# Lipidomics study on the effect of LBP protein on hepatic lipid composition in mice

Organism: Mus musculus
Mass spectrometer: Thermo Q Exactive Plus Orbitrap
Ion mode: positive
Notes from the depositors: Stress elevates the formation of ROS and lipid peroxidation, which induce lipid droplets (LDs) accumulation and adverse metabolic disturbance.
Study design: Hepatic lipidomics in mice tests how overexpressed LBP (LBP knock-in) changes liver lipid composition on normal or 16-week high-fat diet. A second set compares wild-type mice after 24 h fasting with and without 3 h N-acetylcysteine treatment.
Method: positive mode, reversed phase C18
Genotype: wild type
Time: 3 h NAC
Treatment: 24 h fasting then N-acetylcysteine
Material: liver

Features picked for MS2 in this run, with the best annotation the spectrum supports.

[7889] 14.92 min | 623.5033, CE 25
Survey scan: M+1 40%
79.055;19.38 (C6H7+)
81.070;43.31 (C6H9+)
83.086;10.24 (C6H11+)
91.055;29.57 (C7H7+)
93.070;23.17 (C7H9+)
95.086;42.82 (C7H11+)
105.070;20.59 (C8H9+)
107.086;13.93 (C8H11+)
109.101;20.61 (C8H13+)
119.086;25.07 (C9H11+)
121.101;15.25 (C9H13+)
123.117;12.34 (C9H15+)
131.086;12.17 (C10H11+)
133.101;19.06 (C10H13+)
147.116;12.48 (C11H15+)
203.179;15.84 (C15H23+)
337.273;67.14 (C21H37O3+)
623.503;100.00 (C41H67O4+ (precursor))
Interpretation: Ion formula C41H67O4+; adduct and structure open. (p = 0.93)

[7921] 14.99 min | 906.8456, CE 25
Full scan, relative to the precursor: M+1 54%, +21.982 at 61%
81.070;16.86 (C6H9+)
83.086;10.33 (C6H11+)
85.102;8.62 (C6H13+)
88.112;21.63
95.086;24.66 (C7H11+)
97.101;9.77 (C7H13+)
102.128;11.71
109.101;17.21 (C8H13+)
123.117;8.38 (C9H15+)
125.096;7.71 (C8H13O+)
275.200;10.49 (C18H27O2+)
293.210;8.17
301.229;10.46
577.519;26.10 (C37H69O4+)
579.533;35.82 (C37H71O4+)
605.552;100.00 (C39H73O4+)
607.565;68.70 (C39H75O4+)
633.597;17.13
Interpretation: Ion formula C57H112NO6+; adduct and structure open. (p = 1.00)

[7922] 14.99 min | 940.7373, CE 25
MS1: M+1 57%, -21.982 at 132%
79.055;14.56 (C6H7+)
81.070;19.78 (C6H9+)
91.055;21.69 (C7H7+)
93.070;18.37 (C7H9+)
95.086;26.29 (C7H11+)
105.070;14.92 (C8H9+)
107.086;12.36 (C8H11+)
109.101;13.27 (C8H13+)
117.070;12.96 (C9H9+)
119.086;17.55 (C9H11+)
121.101;11.26 (C9H13+)
131.085;18.77 (C10H11+)
133.101;10.47 (C10H13+)
145.101;12.65 (C11H13+)
159.117;11.80 (C12H15+)
285.243;12.12 (C17H33O3+)
595.471;100.00 (C39H63O4+)
695.499;12.48
Interpretation: C61H98NO6+; most likely C61H94O6 as [M+NH4]+. No structure assigned. (p = 0.97)

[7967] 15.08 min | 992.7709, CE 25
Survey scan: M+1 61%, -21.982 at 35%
79.055;14.84 (C6H7+)
81.070;26.12 (C6H9+)
91.055;18.76 (C7H7+)
93.070;18.18 (C7H9+)
95.086;20.83 (C7H11+)
105.070;13.26 (C8H9+)
107.086;11.22 (C8H11+)
109.101;11.54 (C8H13+)
117.070;10.06 (C9H9+)
119.086;13.85 (C9H11+)
121.101;10.60 (C9H13+)
131.085;14.56 (C10H11+)
133.101;12.18 (C10H13+)
145.101;9.65 (C11H13+)
159.117;8.40 (C12H15+)
337.273;9.85 (C21H37O3+)
647.502;100.00 (C43H67O4+)
695.503;11.49 (C47H67O4+)
Interpretation: Lipid: TG 62:14 (C65H98O6, [M+NH4]+). Sum composition; the individual chains are not resolved.

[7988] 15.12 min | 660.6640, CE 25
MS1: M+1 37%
252.268;9.76 (C17H34N+)
264.268;100.00 (C18H34N+)
278.284;3.21
280.299;8.65 (C19H38N+)
282.278;15.36 (C18H36NO+)
292.299;92.43 (C20H38N+)
310.309;13.31
642.655;6.59 (C44H84NO+ (loss of H2O))
660.665;18.40 (C44H86NO2+ (precursor))
Interpretation: Ion formula C44H86NO2+; adduct and structure open. Likely class: Sphingolipids. (p = 1.00)

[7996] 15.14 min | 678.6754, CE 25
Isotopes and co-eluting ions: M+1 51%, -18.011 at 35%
252.268;9.11 (C17H34N+)
264.268;100.00 (C18H34N+)
280.300;4.46 (C19H38N+)
282.279;14.70 (C18H36NO+)
292.299;46.22 (C20H38N+)
310.310;6.53 (C20H40NO+)
642.654;5.02 (C44H84NO+ (loss of 2 H2O))
660.665;16.86 (C44H86NO2+ (loss of H2O))
Interpretation: Fragments are those of a ceramide. Mass fits Cer 44:1;O2, C44H87NO3, as [M+H]+. Only the total of carbons and double bonds is known.

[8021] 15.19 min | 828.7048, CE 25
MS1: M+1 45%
81.070;16.44 (C6H9+)
83.086;6.29 (C6H11+)
93.070;4.98 (C7H9+)
95.086;17.53 (C7H11+)
97.101;5.75 (C7H13+)
107.085;5.48 (C8H11+)
109.101;10.89 (C8H13+)
121.101;8.03 (C9H13+)
123.117;8.36 (C9H15+)
133.101;4.92 (C10H13+)
135.117;4.98 (C10H15+)
163.148;4.89 (C12H19+)
177.163;5.83 (C13H21+)
184.073;16.43
263.236;8.81
337.273;7.59
531.440;69.82 (C34H59O4+)
599.502;100.00 (C39H67O4+)
Interpretation: Level 3: TG 49:5 | C52H90O6 | [M+NH4]+. Sum composition; the individual chains are not resolved.

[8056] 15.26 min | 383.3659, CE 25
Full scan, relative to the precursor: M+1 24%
81.070;43.83 (C6H9+)
83.086;18.61 (C6H11+)
95.086;36.03 (C7H11+)
97.102;18.36 (C7H13+)
109.101;34.06 (C8H13+)
123.117;17.32 (C9H15+)
135.117;38.55 (C10H15+)
147.117;47.11 (C11H15+)
149.132;23.00 (C11H17+)
161.132;51.50 (C12H17+)
163.148;16.16 (C12H19+)
175.148;25.07 (C13H19+)
189.164;23.50 (C14H21+)
203.179;15.13 (C15H23+)
215.180;20.29 (C16H23+)
243.210;16.12 (C18H27+)
247.241;20.02
383.367;100.00 (C28H47+ (precursor))
Interpretation: Ion formula C28H47+; adduct and structure open. (p = 1.00).
Candidates, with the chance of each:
0.26 Campesterol, CC(C)C(C)CCC(C)C1CCC2C3CC=C4CC(O)CCC4(C)C3CCC12C as [M+H-H2O]+
0.04 6alpha-hydroxycampestanol, CC(C)C(C)CCC(C)C1CCC2C3CC(O)C4CC(O)CCC4(C)C3CCC12C as [M+H-2H2O]+
0.70 something else

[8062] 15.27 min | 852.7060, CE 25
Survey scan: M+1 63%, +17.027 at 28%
81.070;21.29 (C6H9+)
83.086;17.76 (C6H11+)
85.102;11.57 (C6H13+)
93.070;10.86 (C7H9+)
95.086;25.46 (C7H11+)
97.101;17.47 (C7H13+)
109.101;16.87 (C8H13+)
119.086;10.31 (C9H11+)
121.101;11.79 (C9H13+)
239.237;12.71 (C16H31O+)
313.273;18.24
507.440;100.00 (C32H59O4+)
551.501;28.39
578.521;10.65
579.438;24.33
579.532;44.51
600.505;17.79
623.502;77.78 (C41H67O4+)
Interpretation: Level 3: TG 51:7 | C54H90O6 | [M+NH4]+. Only the total of carbons and double bonds is known.

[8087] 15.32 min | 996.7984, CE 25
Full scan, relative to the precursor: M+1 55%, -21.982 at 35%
79.055;32.01 (C6H7+)
81.070;77.10 (C6H9+)
91.055;41.65 (C7H7+)
93.070;41.80 (C7H9+)
95.086;67.09 (C7H11+)
102.128;39.09
105.070;28.30 (C8H9+)
109.101;26.83 (C8H13+)
119.086;46.83 (C9H11+)
121.101;32.76 (C9H13+)
131.085;37.16 (C10H11+)
133.101;33.50 (C10H13+)
145.101;31.98 (C11H13+)
648.506;28.39
649.511;51.90 (C42H67NO4+•)
650.523;92.53
651.524;100.00 (C42H69NO4+•)
699.531;32.15
Interpretation: Ion formula C65H106NO6+; adduct and structure open. (p = 0.98)

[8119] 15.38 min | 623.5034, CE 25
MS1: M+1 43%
79.055;17.09 (C6H7+)
81.070;36.50 (C6H9+)
83.086;10.98 (C6H11+)
91.055;26.98 (C7H7+)
93.070;20.24 (C7H9+)
95.086;38.67 (C7H11+)
105.070;16.81 (C8H9+)
107.086;13.78 (C8H11+)
109.101;18.95 (C8H13+)
119.086;22.68 (C9H11+)
121.101;14.28 (C9H13+)
123.117;11.71 (C9H15+)
131.085;10.95 (C10H11+)
133.101;16.85 (C10H13+)
147.117;8.38 (C11H15+)
203.179;13.33 (C15H23+)
337.273;59.38 (C21H37O3+)
623.503;100.00 (C41H67O4+ (precursor))
Interpretation: C41H67O4+; most likely C41H68O5 as [M+H-H2O]+. No structure assigned. (p = 0.91)

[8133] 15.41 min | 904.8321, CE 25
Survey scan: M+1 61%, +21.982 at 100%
81.070;23.45 (C6H9+)
83.086;12.89 (C6H11+)
95.086;34.13 (C7H11+)
97.101;13.93 (C7H13+)
102.128;48.12
109.101;18.12 (C8H13+)
184.073;23.80 (C9H12O4+•)
293.210;22.53
341.303;12.76
575.501;19.76
577.515;23.90
579.531;19.48
603.534;100.00 (C39H71O4+)
604.536;33.64
605.550;81.79 (C39H73O4+)
607.564;47.31
627.535;18.88
631.578;26.15
Interpretation: Ion formula C57H110NO6+; adduct and structure open. (p = 0.99)

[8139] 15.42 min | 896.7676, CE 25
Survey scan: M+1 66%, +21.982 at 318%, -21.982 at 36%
81.070;19.89 (C6H9+)
93.070;5.69 (C7H9+)
95.086;19.36 (C7H11+)
107.086;4.75 (C8H11+)
109.102;9.14 (C8H13+)
121.101;7.17 (C9H13+)
123.116;8.23 (C9H15+)
135.116;5.47 (C10H15+)
161.132;5.58 (C12H17+)
163.147;4.93
263.236;9.09 (C18H31O+)
301.216;7.29 (C20H29O2+)
337.273;5.34 (C21H37O3+)
575.499;10.26
597.487;7.50 (C39H65O4+)
599.502;100.00 (C39H67O4+)
601.517;7.63
623.502;4.71 (C41H67O4+)
Interpretation: [M+NH4]+ of TG 54:6, C57H98O6 (rule-based lipid annotation). Only the total of carbons and double bonds is known.

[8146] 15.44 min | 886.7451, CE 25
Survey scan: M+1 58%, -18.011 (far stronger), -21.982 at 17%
81.070;5.28 (C6H9+)
88.112;3.48
95.086;6.35 (C7H11+)
109.101;3.89
123.117;3.02
239.236;3.02
263.236;3.36
575.502;100.00 (C35H68NaO4+)
Interpretation: Ion formula C53H101NNaO7+; adduct and structure open. This ion alone may not settle the call. (p = 0.94)

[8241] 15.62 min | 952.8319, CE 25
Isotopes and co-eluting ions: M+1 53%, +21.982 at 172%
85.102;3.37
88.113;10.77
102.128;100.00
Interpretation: Ion formula C61H110NO6+; adduct and structure open. (p = 0.91)

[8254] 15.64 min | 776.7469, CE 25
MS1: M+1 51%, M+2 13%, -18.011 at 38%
264.268;100.00 (C18H34N+)
280.263;5.00 (C18H34NO+)
502.498;25.71 (C34H64NO+)
758.737;7.90 (C50H96NO3+ (loss of H2O))
Interpretation: C50H98NO4+; most likely C50H97NO4 as [M+H]+. No structure assigned. Likely class: Fatty Acyls. (p = 0.98).
Candidates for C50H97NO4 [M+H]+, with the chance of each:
0.46 CCCCCCCCCCCCCC=CC(O)C(COC(=O)CCCCCCCCCCCCCCC)NC(=O)CCCCCCCCCCCCCCC
0.04 CCCCCCCCCCCCCC=CC(O)C(CO)N(C(=O)CCCCCCCCCCCCCCC)C(=O)CCCCCCCCCCCCCCC
0.50 something else

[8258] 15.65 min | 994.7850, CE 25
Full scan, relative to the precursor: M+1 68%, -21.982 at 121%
79.055;13.17 (C6H7+)
81.070;17.60 (C6H9+)
91.055;18.05 (C7H7+)
93.070;15.37 (C7H9+)
95.086;18.70 (C7H11+)
105.070;10.40 (C8H9+)
107.086;10.95 (C8H11+)
109.101;9.41 (C8H13+)
117.070;9.72 (C9H9+)
119.086;12.38 (C9H11+)
121.101;13.75 (C9H13+)
131.085;15.33 (C10H11+)
135.117;9.17 (C10H15+)
145.101;10.91 (C11H13+)
171.116;8.28 (C13H15+)
339.288;12.60 (C21H39O3+)
649.518;100.00 (C43H69O4+)
695.503;12.38 (C47H67O4+)
Interpretation: Ion formula probably C65H104NO6+.

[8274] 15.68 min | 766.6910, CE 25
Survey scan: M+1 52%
81.070;12.59 (C6H9+)
83.086;8.39 (C6H11+)
85.102;7.33 (C6H13+)
95.086;18.68 (C7H11+)
97.102;6.51 (C7H13+)
102.128;12.39
109.101;8.60 (C8H13+)
135.117;5.19 (C10H15+)
155.143;13.39 (C10H19O+)
239.236;6.29
265.252;10.50 (C18H33O+)
467.409;79.20 (C29H55O4+)
493.425;100.00 (C31H57O4+)
495.440;11.57 (C31H59O4+)
521.456;16.66 (C33H61O4+)
549.487;14.99 (C35H65O4+)
577.518;81.64 (C37H69O4+)
625.514;14.84
Interpretation: Ion formula C47H92NO6+; adduct and structure open. Likely class: Glycerolipids. (p = 1.00)

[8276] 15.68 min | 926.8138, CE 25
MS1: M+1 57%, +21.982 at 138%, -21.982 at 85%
81.070;13.84 (C6H9+)
88.113;12.87 (C5H14N+)
93.070;6.64 (C7H9+)
95.086;11.13 (C7H11+)
102.128;100.00 (C6H16N+)
109.102;8.63 (C8H13+)
121.101;6.46 (C9H13+)
184.074;5.95
293.209;6.54 (C16H30NaO3+)
577.518;6.55
579.533;5.89 (C35H72NaO4+)
599.500;14.25 (C37H68NaO4+)
601.517;9.55 (C37H70NaO4+)
603.531;5.94 (C37H72NaO4+)
605.550;6.74
627.533;13.15 (C39H72NaO4+)
629.556;17.64
653.542;6.65
Interpretation: Ion formula C57H109NNaO6+; adduct and structure open. This ion alone may not settle the call. (p = 0.98)

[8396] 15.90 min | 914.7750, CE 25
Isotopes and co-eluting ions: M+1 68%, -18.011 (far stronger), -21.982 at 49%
81.070;7.40 (C6H9+)
83.086;4.47 (C6H11+)
88.112;29.00
95.086;7.46 (C7H11+)
97.101;4.13 (C7H13+)
109.101;5.11 (C8H13+)
121.101;5.08 (C9H13+)
135.117;5.02 (C10H15+)
247.241;3.02
265.252;8.77 (C18H33O+)
601.518;33.33 (C39H69O4+)
603.534;100.00 (C39H71O4+)
615.497;3.31
Interpretation: Ion formula C57H104NO7+; adduct and structure open. (p = 0.97)

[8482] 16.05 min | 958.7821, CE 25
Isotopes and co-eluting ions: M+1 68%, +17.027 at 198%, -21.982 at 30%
79.055;20.43 (C6H7+)
81.070;30.93 (C6H9+)
91.055;37.79 (C7H7+)
93.070;21.72 (C7H9+)
95.086;37.06 (C7H11+)
102.128;27.47
105.070;25.73 (C8H9+)
109.101;21.92 (C8H13+)
119.086;35.52 (C9H11+)
121.101;18.86 (C9H13+)
131.085;27.95 (C10H11+)
133.101;26.51 (C10H13+)
203.179;37.87 (C15H23+)
269.226;23.38 (C20H29+)
327.288;71.14
613.519;72.51 (C40H69O4+)
637.518;100.00 (C42H69O4+)
671.502;25.24 (C45H67O4+)
Interpretation: Ion formula C62H104NO6+; adduct and structure open. (p = 0.98)

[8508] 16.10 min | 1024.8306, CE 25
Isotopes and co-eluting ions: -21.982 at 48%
81.070;39.77 (C6H9+)
91.054;32.01 (C7H7+)
93.070;33.42 (C7H9+)
95.086;56.45 (C7H11+)
102.128;23.95 (C6H16N+)
105.070;24.89 (C8H9+)
107.086;24.13 (C8H11+)
109.101;30.64 (C8H13+)
119.086;47.88 (C9H11+)
121.101;30.18 (C9H13+)
131.085;24.74 (C10H11+)
133.101;34.42 (C10H13+)
135.117;28.47 (C10H15+)
147.116;23.45 (C11H15+)
184.073;100.00 (C9H12O4+•)
197.080;73.93 (C10H13O4+)
679.564;49.76
703.560;25.85
Interpretation: The ion is best explained as C67H110NO6+.

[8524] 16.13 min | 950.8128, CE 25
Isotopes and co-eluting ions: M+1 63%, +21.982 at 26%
79.054;25.42 (C6H7+)
81.070;71.88 (C6H9+)
93.070;27.76 (C7H9+)
95.086;85.06 (C7H11+)
107.086;30.76 (C8H11+)
109.101;40.67 (C8H13+)
119.085;26.49 (C9H11+)
121.101;41.89 (C9H13+)
123.117;27.81 (C9H15+)
135.116;33.62 (C10H15+)
301.227;35.50
601.517;41.48
602.521;89.79
603.525;77.15 (C38H69NO4+•)
650.525;61.18 (C43H70O4+•)
651.523;100.00 (C42H69NO4+•)
652.539;65.82
653.539;75.98 (C42H71NO4+•)
Interpretation: The ion is best explained as C61H108NO6+.

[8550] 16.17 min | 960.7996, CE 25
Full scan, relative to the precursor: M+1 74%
81.070;24.98 (C6H9+)
83.086;8.92 (C6H11+)
91.055;8.22 (C7H7+)
93.070;10.47 (C7H9+)
95.086;23.73 (C7H11+)
97.101;8.48 (C7H13+)
102.128;14.50
107.086;8.12 (C8H11+)
109.101;14.86 (C8H13+)
119.086;8.30 (C9H11+)
121.101;13.44 (C9H13+)
123.117;8.29 (C9H15+)
133.101;8.03 (C10H13+)
135.117;10.57 (C10H15+)
311.236;7.99
615.534;100.00 (C40H71O4+)
647.503;22.95 (C43H67O4+)
663.534;21.40 (C44H71O4+)
Interpretation: Ion formula C62H106NO6+; adduct and structure open. (p = 0.99)

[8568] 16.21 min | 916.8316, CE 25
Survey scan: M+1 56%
88.112;100.00
601.518;5.35 (C39H69O4+)
603.534;3.37
Interpretation: Ion formula C58H110NO6+; adduct and structure open. (p = 0.93)

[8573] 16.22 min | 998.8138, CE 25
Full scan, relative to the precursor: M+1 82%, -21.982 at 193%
79.055;16.97 (C6H7+)
81.070;31.37 (C6H9+)
91.055;28.22 (C7H7+)
93.070;21.01 (C7H9+)
95.086;32.86 (C7H11+)
105.070;18.81 (C8H9+)
107.086;14.78 (C8H11+)
109.101;17.59 (C8H13+)
117.070;18.29 (C9H9+)
119.086;24.16 (C9H11+)
121.101;19.74 (C9H13+)
131.085;25.73 (C10H11+)
133.101;19.04 (C10H13+)
145.101;18.93 (C11H13+)
651.534;22.38 (C43H71O4+)
653.549;100.00 (C43H73O4+)
677.549;14.88 (C45H73O4+)
697.517;15.94 (C47H69O4+)
Interpretation: Ion formula probably C65H108NO6+.

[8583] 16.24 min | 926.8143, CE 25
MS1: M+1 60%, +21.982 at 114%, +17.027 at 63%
81.070;60.99 (C6H9+)
95.086;100.00 (C7H11+)
109.102;42.53 (C8H13+)
123.118;43.48 (C9H15+)
301.215;97.12
348.366;40.06
599.498;67.14
601.513;42.19
603.522;62.35
604.533;68.46 (C38H70NO4+)
605.543;45.07
627.530;51.46
628.536;37.11
629.545;43.46
715.135;38.38
Interpretation: Ion formula C57H109NNaO6+; adduct and structure open. This ion alone may not settle the call. (p = 0.93)

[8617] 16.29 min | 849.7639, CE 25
81.070;24.95 (C6H9+)
83.086;13.66 (C6H11+)
95.086;31.10 (C7H11+)
109.101;18.37 (C8H13+)
548.473;12.51
549.479;20.76
550.487;32.42 (C34H64NO4+)
551.496;48.46
552.502;56.84 (C34H66NO4+)
553.508;15.31
565.538;10.83
574.490;23.25
575.496;72.66
576.502;100.00 (C36H66NO4+)
577.510;25.46 (C36H67NO4+•)
578.515;29.25 (C36H68NO4+)
603.524;12.32 (C38H69NO4+•)
604.530;14.89 (C38H70NO4+)
Interpretation: Ion formula C52H101N2O6+; adduct and structure open. This ion alone may not settle the call. (p = 0.91)

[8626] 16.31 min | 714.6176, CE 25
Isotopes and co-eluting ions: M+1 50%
81.070;4.14 (C6H9+)
95.086;4.88 (C7H11+)
109.101;5.99 (C8H13+)
121.101;3.50
135.117;7.76 (C10H15+)
147.117;11.99 (C11H15+)
149.132;4.61 (C11H17+)
161.132;12.79 (C12H17+)
175.148;7.68 (C13H19+)
189.164;4.15 (C14H21+)
203.179;4.06 (C15H23+)
215.179;3.76
233.227;4.62 (C17H29+)
243.210;7.06
257.225;3.98
259.241;3.76
287.272;3.42
369.350;100.00
Interpretation: Level 3: CE 22:6 | C49H76O2 | [M+NH4]+.
